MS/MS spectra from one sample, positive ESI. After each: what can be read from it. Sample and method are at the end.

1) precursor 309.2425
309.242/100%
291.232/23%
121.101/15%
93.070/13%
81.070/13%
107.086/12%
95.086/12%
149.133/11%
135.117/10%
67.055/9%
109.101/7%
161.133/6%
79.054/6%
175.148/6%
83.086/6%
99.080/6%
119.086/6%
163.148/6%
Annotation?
Ion formula C19H33O3+; adduct and structure open. Estimated probability 1.00. Retention 23.4 min.
Peak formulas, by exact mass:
  67.055: C5H7+
  79.054: C6H7+
  81.070: C6H9+
  83.086: C6H11+
  93.070: C7H9+
  95.086: C7H11+
  99.080: C6H11O+
  107.086: C8H11+
  109.101: C8H13+
  119.086: C9H11+
  121.101: C9H13+
  135.117: C10H15+
  149.133: C11H17+
  161.133: C12H17+
  163.148: C12H19+
  175.148: C13H19+
  291.232: C19H31O2+
  309.242: C19H33O3+ precursor

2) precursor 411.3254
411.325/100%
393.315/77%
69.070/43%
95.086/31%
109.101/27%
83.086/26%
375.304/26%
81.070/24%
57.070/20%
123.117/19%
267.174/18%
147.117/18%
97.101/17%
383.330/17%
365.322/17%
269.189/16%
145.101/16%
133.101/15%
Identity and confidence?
Ion formula C28H43O2+; adduct and structure open. Likely class: Steroids and steroid derivatives. Estimated probability 1.00. Retention 23.5 min.
Peak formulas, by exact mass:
  57.070: C4H9+
  69.070: C5H9+
  81.070: C6H9+
  83.086: C6H11+
  95.086: C7H11+
  97.101: C7H13+
  109.101: C8H13+
  123.117: C9H15+
  133.101: C10H13+
  145.101: C11H13+
  147.117: C11H15+
  267.174: C19H23O+
  365.322: C27H41+
  375.304: C28H39+
  393.315: C28H41O+
  411.325: C28H43O2+ precursor

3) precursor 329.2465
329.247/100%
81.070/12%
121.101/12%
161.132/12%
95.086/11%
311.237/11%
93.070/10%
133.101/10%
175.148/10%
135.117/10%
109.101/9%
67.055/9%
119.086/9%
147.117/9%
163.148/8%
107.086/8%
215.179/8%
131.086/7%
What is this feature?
Ion formula C22H33O2+; adduct and structure open. Likely class: Fatty Acyls. Estimated probability 1.00. Retention 23.5 min.
Peak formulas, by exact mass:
  67.055: C5H7+
  81.070: C6H9+
  93.070: C7H9+
  95.086: C7H11+
  107.086: C8H11+
  109.101: C8H13+
  119.086: C9H11+
  121.101: C9H13+
  131.086: C10H11+
  133.101: C10H13+
  135.117: C10H15+
  147.117: C11H15+
  161.132: C12H17+
  163.148: C12H19+
  175.148: C13H19+
  215.179: C16H23+
  311.237: C22H31O+
  329.247: C22H33O2+ precursor

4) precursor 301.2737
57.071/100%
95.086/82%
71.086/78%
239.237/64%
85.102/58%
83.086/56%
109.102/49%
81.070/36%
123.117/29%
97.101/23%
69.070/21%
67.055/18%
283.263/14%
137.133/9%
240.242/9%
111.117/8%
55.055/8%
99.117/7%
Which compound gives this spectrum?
Ion C18H37O3+, likely [M+H]+ of C18H36O3; structure open. Estimated probability 0.99. Retention 23.8 min.
Peak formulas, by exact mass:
  55.055: C4H7+
  57.071: C4H9+
  67.055: C5H7+
  69.070: C5H9+
  71.086: C5H11+
  81.070: C6H9+
  83.086: C6H11+
  85.102: C6H13+
  95.086: C7H11+
  97.101: C7H13+
  99.117: C7H15+
  109.102: C8H13+
  111.117: C8H15+
  123.117: C9H15+
  137.133: C10H17+
  239.237: C16H31O+
  283.263: C18H35O2+
Candidates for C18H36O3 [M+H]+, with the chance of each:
  2-Hydroxyethyl palmitate, CCCCCCCCCCCCCCCC(=O)OCCO (50%)
  2-hydroxypropyl pentadecanoate, CCCCCCCCCCCCCCC(=O)OCC(C)O (4%)
  something else (46%)

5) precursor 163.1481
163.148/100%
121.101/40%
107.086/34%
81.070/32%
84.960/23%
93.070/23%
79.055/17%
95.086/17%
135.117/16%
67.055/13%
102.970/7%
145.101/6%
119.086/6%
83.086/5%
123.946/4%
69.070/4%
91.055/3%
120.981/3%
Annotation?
Ion formula C12H19+; adduct and structure open. Estimated probability 0.99. Retention 23.5 min.
Peak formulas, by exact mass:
  67.055: C5H7+
  69.070: C5H9+
  79.055: C6H7+
  81.070: C6H9+
  83.086: C6H11+
  91.055: C7H7+
  93.070: C7H9+
  95.086: C7H11+
  107.086: C8H11+
  119.086: C9H11+
  121.101: C9H13+
  135.117: C10H15+
  163.148: C12H19+ precursor

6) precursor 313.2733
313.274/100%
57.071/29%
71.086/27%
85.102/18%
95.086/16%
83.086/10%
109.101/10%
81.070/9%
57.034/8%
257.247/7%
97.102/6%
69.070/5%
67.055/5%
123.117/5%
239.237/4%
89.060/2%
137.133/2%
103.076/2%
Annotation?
Ion formula C19H37O3+; adduct and structure open. Likely class: Glycerolipids. Estimated probability 1.00. Retention 23.3 min.
Peak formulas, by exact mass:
  57.034: C3H5O+
  57.071: C4H9+
  67.055: C5H7+
  69.070: C5H9+
  71.086: C5H11+
  81.070: C6H9+
  83.086: C6H11+
  85.102: C6H13+
  95.086: C7H11+
  97.102: C7H13+
  103.076: C5H11O2+
  109.101: C8H13+
  123.117: C9H15+
  137.133: C10H17+
  239.237: C16H31O+
  257.247: C16H33O2+
  313.274: C19H37O3+ precursor

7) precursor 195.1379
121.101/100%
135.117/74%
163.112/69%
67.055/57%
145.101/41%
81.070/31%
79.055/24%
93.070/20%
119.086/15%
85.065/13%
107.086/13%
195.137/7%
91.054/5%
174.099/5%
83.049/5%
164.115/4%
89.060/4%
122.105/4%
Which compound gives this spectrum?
Ion formula C12H19O2+; adduct and structure open. Possibly formed in the source. Estimated probability 1.00. Retention 23.5 min.
Peak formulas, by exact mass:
  67.055: C5H7+
  79.055: C6H7+
  81.070: C6H9+
  83.049: C5H7O+
  85.065: C5H9O+
  91.054: C7H7+
  93.070: C7H9+
  107.086: C8H11+
  119.086: C9H11+
  121.101: C9H13+
  135.117: C10H15+
  145.101: C11H13+
  163.112: C11H15O+
  195.137: C12H19O2+ precursor

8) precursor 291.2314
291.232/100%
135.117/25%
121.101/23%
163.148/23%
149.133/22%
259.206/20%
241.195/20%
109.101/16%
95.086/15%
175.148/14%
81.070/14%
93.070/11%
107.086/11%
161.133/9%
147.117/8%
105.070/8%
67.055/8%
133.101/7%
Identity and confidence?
Ion formula C19H31O2+; adduct and structure open. Estimated probability 1.00. Retention 23.5 min.
Peak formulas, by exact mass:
  67.055: C5H7+
  81.070: C6H9+
  93.070: C7H9+
  95.086: C7H11+
  105.070: C8H9+
  107.086: C8H11+
  109.101: C8H13+
  121.101: C9H13+
  133.101: C10H13+
  135.117: C10H15+
  147.117: C11H15+
  149.133: C11H17+
  161.133: C12H17+
  163.148: C12H19+
  175.148: C13H19+
  241.195: C18H25+
  259.206: C18H27O+
  291.232: C19H31O2+ precursor

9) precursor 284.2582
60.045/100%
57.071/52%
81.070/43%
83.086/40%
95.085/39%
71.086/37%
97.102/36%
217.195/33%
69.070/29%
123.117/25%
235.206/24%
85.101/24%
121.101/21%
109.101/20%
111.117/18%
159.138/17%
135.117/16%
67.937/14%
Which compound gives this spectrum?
Ion formula C17H34NO2+; adduct and structure open. Estimated probability 0.99. Retention 23.6 min.
Peak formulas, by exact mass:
  57.071: C4H9+
  60.045: C2H6NO+
  69.070: C5H9+
  71.086: C5H11+
  81.070: C6H9+
  83.086: C6H11+
  85.101: C6H13+
  95.085: C7H11+
  97.102: C7H13+
  109.101: C8H13+
  111.117: C8H15+
  121.101: C9H13+
  123.117: C9H15+
  135.117: C10H15+
  159.138: C9H19O2+
  217.195: C16H25+
  235.206: C16H27O+

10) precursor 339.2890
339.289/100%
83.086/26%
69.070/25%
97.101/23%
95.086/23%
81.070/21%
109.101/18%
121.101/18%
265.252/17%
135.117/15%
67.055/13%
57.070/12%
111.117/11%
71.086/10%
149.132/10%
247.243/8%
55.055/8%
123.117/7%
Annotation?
Ion formula C21H39O3+; adduct and structure open. Likely class: Glycerolipids. Estimated probability 1.00. Retention 23.6 min.
Peak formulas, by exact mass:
  55.055: C4H7+
  57.070: C4H9+
  67.055: C5H7+
  69.070: C5H9+
  71.086: C5H11+
  81.070: C6H9+
  83.086: C6H11+
  95.086: C7H11+
  97.101: C7H13+
  109.101: C8H13+
  111.117: C8H15+
  121.101: C9H13+
  123.117: C9H15+
  135.117: C10H15+
  149.132: C11H17+
  247.243: C18H31+
  265.252: C18H33O+
  339.289: C21H39O3+ precursor

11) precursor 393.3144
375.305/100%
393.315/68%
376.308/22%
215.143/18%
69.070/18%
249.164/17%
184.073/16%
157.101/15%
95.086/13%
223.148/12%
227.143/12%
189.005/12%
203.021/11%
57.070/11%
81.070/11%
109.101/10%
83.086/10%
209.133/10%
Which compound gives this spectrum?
Ion formula C28H41O+; adduct and structure open. Estimated probability 0.92. Retention 23.5 min.
Peak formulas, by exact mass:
  57.070: C4H9+
  69.070: C5H9+
  81.070: C6H9+
  83.086: C6H11+
  95.086: C7H11+
  109.101: C8H13+
  157.101: C12H13+
  209.133: C16H17+
  215.143: C15H19O+
  223.148: C17H19+
  227.143: C16H19O+
  249.164: C19H21+
  375.305: C28H39+
  393.315: C28H41O+ precursor

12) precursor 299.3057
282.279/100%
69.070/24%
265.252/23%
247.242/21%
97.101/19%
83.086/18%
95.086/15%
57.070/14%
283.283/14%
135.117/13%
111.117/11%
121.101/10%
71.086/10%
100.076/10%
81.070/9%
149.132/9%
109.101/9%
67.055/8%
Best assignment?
Ion C18H39N2O+, likely [M+H]+ of C18H38N2O; structure open. Likely class: Fatty Acyls. Estimated probability 0.90. Retention 23.3 min.
Peak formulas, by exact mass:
  57.070: C4H9+
  67.055: C5H7+
  69.070: C5H9+
  71.086: C5H11+
  81.070: C6H9+
  83.086: C6H11+
  95.086: C7H11+
  97.101: C7H13+
  100.076: C5H10NO+
  109.101: C8H13+
  111.117: C8H15+
  121.101: C9H13+
  135.117: C10H15+
  149.132: C11H17+
  282.279: C18H36NO+

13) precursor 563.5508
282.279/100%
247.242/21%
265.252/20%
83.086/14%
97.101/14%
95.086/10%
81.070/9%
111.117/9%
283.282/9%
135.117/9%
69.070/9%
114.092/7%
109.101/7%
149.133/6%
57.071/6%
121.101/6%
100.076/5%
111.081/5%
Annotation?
Ion formula C36H71N2O2+; adduct and structure open. Likely class: Fatty Acyls. Estimated probability 1.00. Retention 23.3 min.
Peak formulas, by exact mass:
  57.071: C4H9+
  69.070: C5H9+
  81.070: C6H9+
  83.086: C6H11+
  95.086: C7H11+
  97.101: C7H13+
  100.076: C5H10NO+
  109.101: C8H13+
  111.081: C7H11O+
  111.117: C8H15+
  114.092: C6H12NO+
  121.101: C9H13+
  135.117: C10H15+
  149.133: C11H17+
  247.242: C18H31+
  265.252: C18H33O+
  282.279: C18H36NO+

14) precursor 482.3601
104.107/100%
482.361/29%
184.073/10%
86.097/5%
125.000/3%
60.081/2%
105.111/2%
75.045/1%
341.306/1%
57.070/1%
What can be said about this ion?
[M+H]+ of LPC O-16:0, C24H52NO6P; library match, given at the level the spectrum supports. Class: ether lysophosphatidylcholine. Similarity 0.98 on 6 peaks. Retention 23.5 min.
Peak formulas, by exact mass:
  57.070: C4H9+
  60.081: C3H10N+
  75.045: C3H7O2+
  86.097: C5H12N+
  104.107: C5H14NO+
  125.000: C2H6O4P+
  184.073: C5H15NO4P+
  482.361: C24H53NO6P+ precursor

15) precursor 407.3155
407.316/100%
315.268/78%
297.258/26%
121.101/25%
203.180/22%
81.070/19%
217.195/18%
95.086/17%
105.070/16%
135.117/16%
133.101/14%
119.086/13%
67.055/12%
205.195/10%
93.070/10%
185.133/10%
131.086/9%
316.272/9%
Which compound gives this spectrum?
Ion formula C25H43O4+; adduct and structure open. Estimated probability 1.00. Retention 23.7 min.
Peak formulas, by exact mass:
  67.055: C5H7+
  81.070: C6H9+
  93.070: C7H9+
  95.086: C7H11+
  105.070: C8H9+
  119.086: C9H11+
  121.101: C9H13+
  131.086: C10H11+
  133.101: C10H13+
  135.117: C10H15+
  185.133: C14H17+
  203.180: C15H23+
  205.195: C15H25+
  217.195: C16H25+
  297.258: C22H33+
  315.268: C22H35O+
  407.316: C25H43O4+ precursor

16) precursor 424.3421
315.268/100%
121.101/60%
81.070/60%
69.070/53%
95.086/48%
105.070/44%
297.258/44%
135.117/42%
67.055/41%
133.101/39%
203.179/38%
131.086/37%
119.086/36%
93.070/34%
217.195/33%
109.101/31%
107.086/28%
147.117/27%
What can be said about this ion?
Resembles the [M+NH4]+ spectrum of MG 22:5 (m/z 422.3265); the precursor differs by +H2. 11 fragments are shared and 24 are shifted. Formula C25H42O4, [M+NH4]+. The link is tentative. Retention 23.7 min.
Peak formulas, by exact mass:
  81.070: C6H9+
  93.070: C7H9+
  95.086: C7H11+
  105.070: C8H9+
  107.086: C8H11+
  109.101: C8H13+
  119.086: C9H11+
  121.101: C9H13+
  131.086: C10H11+
  133.101: C10H13+
  135.117: C10H15+
  147.117: C11H15+
  203.179: C15H23+
  217.195: C16H25+
  297.258: C22H33+
  315.268: C22H35O+

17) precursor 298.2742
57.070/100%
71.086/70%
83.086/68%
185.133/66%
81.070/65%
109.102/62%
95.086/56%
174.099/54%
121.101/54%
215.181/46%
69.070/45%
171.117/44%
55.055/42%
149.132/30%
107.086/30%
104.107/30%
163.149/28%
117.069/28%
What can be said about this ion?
Ion formula C18H36NO2+; adduct and structure open. Estimated probability 0.99. Retention 23.7 min.
Peak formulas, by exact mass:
  55.055: C4H7+
  57.070: C4H9+
  69.070: C5H9+
  71.086: C5H11+
  81.070: C6H9+
  83.086: C6H11+
  95.086: C7H11+
  104.107: C5H14NO+
  107.086: C8H11+
  109.102: C8H13+
  117.069: C9H9+
  121.101: C9H13+
  149.132: C11H17+
  163.149: C12H19+

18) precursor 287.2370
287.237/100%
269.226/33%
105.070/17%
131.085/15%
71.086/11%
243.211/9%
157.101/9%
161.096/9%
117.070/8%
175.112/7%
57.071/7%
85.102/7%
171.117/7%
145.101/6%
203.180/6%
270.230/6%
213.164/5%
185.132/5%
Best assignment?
Ion formula C20H31O+; adduct and structure open. Estimated probability 1.00. Retention 23.6 min.
Peak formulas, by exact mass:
  57.071: C4H9+
  71.086: C5H11+
  85.102: C6H13+
  105.070: C8H9+
  117.070: C9H9+
  131.085: C10H11+
  145.101: C11H13+
  157.101: C12H13+
  161.096: C11H13O+
  171.117: C13H15+
  175.112: C12H15O+
  185.132: C14H17+
  203.180: C15H23+
  213.164: C16H21+
  243.211: C18H27+
  269.226: C20H29+
  287.237: C20H31O+ precursor

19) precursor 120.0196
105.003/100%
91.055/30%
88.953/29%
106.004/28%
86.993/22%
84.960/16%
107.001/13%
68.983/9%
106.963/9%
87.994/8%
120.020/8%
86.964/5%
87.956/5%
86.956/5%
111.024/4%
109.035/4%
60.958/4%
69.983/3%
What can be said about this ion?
No annotation. Retention 23.8 min.

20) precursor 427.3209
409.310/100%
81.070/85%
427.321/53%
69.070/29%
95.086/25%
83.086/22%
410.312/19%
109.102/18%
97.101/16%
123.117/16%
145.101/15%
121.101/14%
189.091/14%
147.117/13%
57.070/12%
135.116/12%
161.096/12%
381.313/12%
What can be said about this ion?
Ion formula C28H43O3+; adduct and structure open. Likely class: Steroids and steroid derivatives. Estimated probability 1.00. Retention 23.4 min.
Peak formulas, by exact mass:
  57.070: C4H9+
  69.070: C5H9+
  81.070: C6H9+
  83.086: C6H11+
  95.086: C7H11+
  97.101: C7H13+
  109.102: C8H13+
  121.101: C9H13+
  123.117: C9H15+
  135.116: C10H15+
  145.101: C11H13+
  147.117: C11H15+
  161.096: C11H13O+
  189.091: C12H13O2+
  409.310: C28H41O2+
  427.321: C28H43O3+ precursor

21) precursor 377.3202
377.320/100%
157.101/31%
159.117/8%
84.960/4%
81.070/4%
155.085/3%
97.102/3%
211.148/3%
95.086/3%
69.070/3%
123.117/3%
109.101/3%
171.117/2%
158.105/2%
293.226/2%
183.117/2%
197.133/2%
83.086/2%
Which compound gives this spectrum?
Ion formula C28H41+; adduct and structure open. Likely class: Steroids and steroid derivatives. Estimated probability 0.93. Retention 23.5 min.
Peak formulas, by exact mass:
  69.070: C5H9+
  81.070: C6H9+
  83.086: C6H11+
  95.086: C7H11+
  97.102: C7H13+
  109.101: C8H13+
  123.117: C9H15+
  155.085: C12H11+
  157.101: C12H13+
  159.117: C12H15+
  171.117: C13H15+
  183.117: C14H15+
  197.133: C15H17+
  211.148: C16H19+
  293.226: C22H29+
  377.320: C28H41+ precursor

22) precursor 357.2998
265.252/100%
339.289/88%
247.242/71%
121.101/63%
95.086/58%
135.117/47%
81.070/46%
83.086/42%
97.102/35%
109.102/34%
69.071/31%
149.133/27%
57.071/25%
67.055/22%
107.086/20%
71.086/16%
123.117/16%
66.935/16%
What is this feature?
Lipid MG 18:1 (C21H40O4, [M+H]+), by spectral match. (monoacylglycerol). Retention 23.4 min.
Peak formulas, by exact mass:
  57.071: C4H9+
  67.055: C5H7+
  69.071: C5H9+
  71.086: C5H11+
  81.070: C6H9+
  83.086: C6H11+
  95.086: C7H11+
  97.102: C7H13+
  107.086: C8H11+
  109.102: C8H13+
  121.101: C9H13+
  123.117: C9H15+
  135.117: C10H15+
  149.133: C11H17+
  247.242: C18H31+
  265.252: C18H33O+
  339.289: C21H39O3+

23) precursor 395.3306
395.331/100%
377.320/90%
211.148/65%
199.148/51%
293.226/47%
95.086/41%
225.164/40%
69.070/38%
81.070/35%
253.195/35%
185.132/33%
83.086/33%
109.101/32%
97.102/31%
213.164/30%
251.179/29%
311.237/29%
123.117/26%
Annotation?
Ion formula C28H43O+; adduct and structure open. Likely class: Steroids and steroid derivatives. Estimated probability 1.00. Retention 23.4 min.
Peak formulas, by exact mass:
  69.070: C5H9+
  81.070: C6H9+
  83.086: C6H11+
  95.086: C7H11+
  97.102: C7H13+
  109.101: C8H13+
  123.117: C9H15+
  185.132: C14H17+
  199.148: C15H19+
  211.148: C16H19+
  213.164: C16H21+
  225.164: C17H21+
  251.179: C19H23+
  253.195: C19H25+
  293.226: C22H29+
  311.237: C22H31O+
  377.320: C28H41+
  395.331: C28H43O+ precursor

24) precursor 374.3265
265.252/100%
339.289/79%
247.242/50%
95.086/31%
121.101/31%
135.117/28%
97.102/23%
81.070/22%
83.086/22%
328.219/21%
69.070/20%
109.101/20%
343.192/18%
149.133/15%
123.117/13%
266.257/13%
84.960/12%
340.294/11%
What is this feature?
Tentative: MG 18:1 (C21H40O4, [M+NH4]+). (monoacylglycerol). Retention 23.6 min.
Peak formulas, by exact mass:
  81.070: C6H9+
  83.086: C6H11+
  95.086: C7H11+
  97.102: C7H13+
  109.101: C8H13+
  121.101: C9H13+
  123.117: C9H15+
  135.117: C10H15+
  149.133: C11H17+
  247.242: C18H31+
  265.252: C18H33O+
  339.289: C21H39O3+

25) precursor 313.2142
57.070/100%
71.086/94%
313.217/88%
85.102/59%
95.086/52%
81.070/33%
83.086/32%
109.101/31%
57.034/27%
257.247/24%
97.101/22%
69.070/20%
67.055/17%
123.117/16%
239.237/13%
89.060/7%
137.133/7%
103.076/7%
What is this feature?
Ion formula C19H30NaO2+; adduct and structure open. This ion alone may not settle the call. Estimated probability 0.98. Retention 23.4 min.
Peak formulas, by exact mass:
  57.034: C3H5O+
  57.070: C4H9+
  67.055: C5H7+
  69.070: C5H9+
  71.086: C5H11+
  81.070: C6H9+
  83.086: C6H11+
  85.102: C6H13+
  95.086: C7H11+
  97.101: C7H13+
  103.076: C5H11O2+
  109.101: C8H13+
  123.117: C9H15+
  137.133: C10H17+
  313.217: C19H30NaO2+ precursor

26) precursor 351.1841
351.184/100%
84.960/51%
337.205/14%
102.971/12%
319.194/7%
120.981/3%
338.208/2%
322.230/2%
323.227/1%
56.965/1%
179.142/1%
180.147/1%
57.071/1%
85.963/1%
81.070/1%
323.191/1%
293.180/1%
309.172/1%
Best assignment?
No annotation. Retention 23.7 min.

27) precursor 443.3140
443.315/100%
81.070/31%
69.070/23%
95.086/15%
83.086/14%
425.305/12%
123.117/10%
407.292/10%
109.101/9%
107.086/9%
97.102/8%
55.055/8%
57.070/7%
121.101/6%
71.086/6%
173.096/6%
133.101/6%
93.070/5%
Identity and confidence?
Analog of Ergosterol peroxide (CC(C)C(C)C=CC(C)C1CCC2C1(C)CCC1C23C=CC2(CC(O)CCC12C)OO3); mass difference +13.9793, +O -H2. 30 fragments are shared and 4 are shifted. Formula C28H42O4, [M+H]+. Most simply CH2 oxidized to a carbonyl, position undetermined. The link is tentative. Retention 23.5 min.
Peak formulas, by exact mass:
  55.055: C4H7+
  57.070: C4H9+
  69.070: C5H9+
  81.070: C6H9+
  83.086: C6H11+
  93.070: C7H9+
  95.086: C7H11+
  97.102: C7H13+
  107.086: C8H11+
  109.101: C8H13+
  121.101: C9H13+
  123.117: C9H15+
  133.101: C10H13+
  173.096: C12H13O+
  425.305: C28H41O3+
  443.315: C28H43O4+ precursor

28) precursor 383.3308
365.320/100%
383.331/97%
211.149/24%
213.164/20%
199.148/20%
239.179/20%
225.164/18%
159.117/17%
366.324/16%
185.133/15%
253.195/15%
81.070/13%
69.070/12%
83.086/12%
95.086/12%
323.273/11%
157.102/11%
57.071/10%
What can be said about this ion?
Ion formula C27H43O+; adduct and structure open. Likely class: Steroids and steroid derivatives. Estimated probability 1.00. Retention 23.8 min.
Peak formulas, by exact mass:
  57.071: C4H9+
  69.070: C5H9+
  81.070: C6H9+
  83.086: C6H11+
  95.086: C7H11+
  157.102: C12H13+
  159.117: C12H15+
  185.133: C14H17+
  199.148: C15H19+
  211.149: C16H19+
  213.164: C16H21+
  225.164: C17H21+
  239.179: C18H23+
  253.195: C19H25+
  323.273: C24H35+
  365.320: C27H41+
  383.331: C27H43O+ precursor

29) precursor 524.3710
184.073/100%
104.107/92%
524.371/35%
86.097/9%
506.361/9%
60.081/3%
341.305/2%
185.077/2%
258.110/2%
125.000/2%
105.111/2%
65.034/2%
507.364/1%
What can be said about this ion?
lysophosphatidylcholine; LPC 18:0; C26H54NO7P; [M+H]+. Retention 23.6 min.
Peak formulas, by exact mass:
  86.097: C5H12N+
  104.107: C5H14NO+
  184.073: C5H15NO4P+
  506.361: C26H53NO6P+
  524.371: C26H55NO7P+ precursor

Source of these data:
Sample origin: Pavona decussata
Acquired on: ThermoTM Q-ExactiveTM mass spectrometer
Preparation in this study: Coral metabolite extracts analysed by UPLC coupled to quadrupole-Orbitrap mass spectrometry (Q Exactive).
Material: coral
Project: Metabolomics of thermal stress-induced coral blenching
